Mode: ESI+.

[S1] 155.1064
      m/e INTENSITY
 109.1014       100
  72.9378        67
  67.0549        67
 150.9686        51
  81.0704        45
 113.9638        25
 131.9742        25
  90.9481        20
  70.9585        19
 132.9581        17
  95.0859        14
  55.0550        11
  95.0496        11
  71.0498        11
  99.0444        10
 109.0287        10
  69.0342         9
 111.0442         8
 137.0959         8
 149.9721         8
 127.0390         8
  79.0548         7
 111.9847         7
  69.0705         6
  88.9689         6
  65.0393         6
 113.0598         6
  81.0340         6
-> Composition C9H15O2+; not identified further. Collision energy 27.5.
Peaks: m/z 137.0959 C9H13O+ loss of H2O | m/z 113.0598 C6H9O2+ loss of C3H6 | m/z 111.0442 C6H7O2+ loss of C3H8 | m/z 109.1014 C8H13+ loss of CH2O2 | m/z 99.0444 C5H7O2+ loss of C4H8 | m/z 95.0859 C7H11+ loss of C2H4O2 | m/z 95.0496 C6H7O+ loss of C3H8O | m/z 81.0704 C6H9+ loss of C3H6O2 | m/z 81.0340 C5H5O+ loss of C4H10O | m/z 79.0548 C6H7+ loss of C3H8O2 | m/z 71.0498 C4H7O+ loss of C5H8O | m/z 69.0705 C5H9+ loss of C4H6O2 | m/z 69.0342 C4H5O+ loss of C5H10O | m/z 67.0549 C5H7+ loss of C4H8O2 | m/z 65.0393 C5H5+ loss of C4H10O2 | m/z 55.0550 C4H7+ loss of C5H8O2

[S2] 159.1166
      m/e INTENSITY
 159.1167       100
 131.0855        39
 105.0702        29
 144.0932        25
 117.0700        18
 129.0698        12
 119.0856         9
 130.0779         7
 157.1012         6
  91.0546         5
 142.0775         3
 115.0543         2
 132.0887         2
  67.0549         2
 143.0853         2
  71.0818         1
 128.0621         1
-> Composition C12H15+; not identified further. Collision energy 27.5.
Peaks: m/z 159.1167 C12H15+ (precursor) | m/z 144.0932 C11H12+• | m/z 143.0853 C11H11+ loss of CH4 | m/z 131.0855 C10H11+ loss of C2H4 | m/z 130.0779 C10H10+• | m/z 129.0698 C10H9+ loss of C2H6 | m/z 119.0856 C9H11+ loss of C3H4 | m/z 117.0700 C9H9+ loss of C3H6 | m/z 115.0543 C9H7+ loss of C3H8 | m/z 105.0702 C8H9+ loss of C4H6 | m/z 91.0546 C7H7+ loss of C5H8 | m/z 67.0549 C5H7+ loss of C7H8

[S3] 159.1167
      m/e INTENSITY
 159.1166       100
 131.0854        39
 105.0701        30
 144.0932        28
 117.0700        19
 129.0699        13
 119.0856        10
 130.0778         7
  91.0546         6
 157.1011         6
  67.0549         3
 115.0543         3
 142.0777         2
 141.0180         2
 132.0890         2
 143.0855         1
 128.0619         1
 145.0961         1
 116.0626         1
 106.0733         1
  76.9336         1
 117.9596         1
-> Composition C12H15+; not identified further. Collision energy 27.5.
Peaks: m/z 159.1166 C12H15+ (precursor) | m/z 144.0932 C11H12+• | m/z 131.0854 C10H11+ loss of C2H4 | m/z 130.0778 C10H10+• | m/z 129.0699 C10H9+ loss of C2H6 | m/z 119.0856 C9H11+ loss of C3H4 | m/z 117.0700 C9H9+ loss of C3H6 | m/z 115.0543 C9H7+ loss of C3H8 | m/z 105.0701 C8H9+ loss of C4H6 | m/z 91.0546 C7H7+ loss of C5H8 | m/z 67.0549 C5H7+ loss of C7H8

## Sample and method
Organism listed for the study: Kadsura longipedunculata
Mass spectrometer: Q Exactive
Title: Reference metabolome of Kadsura longipedunculata, several tissues, redundant spectra removed
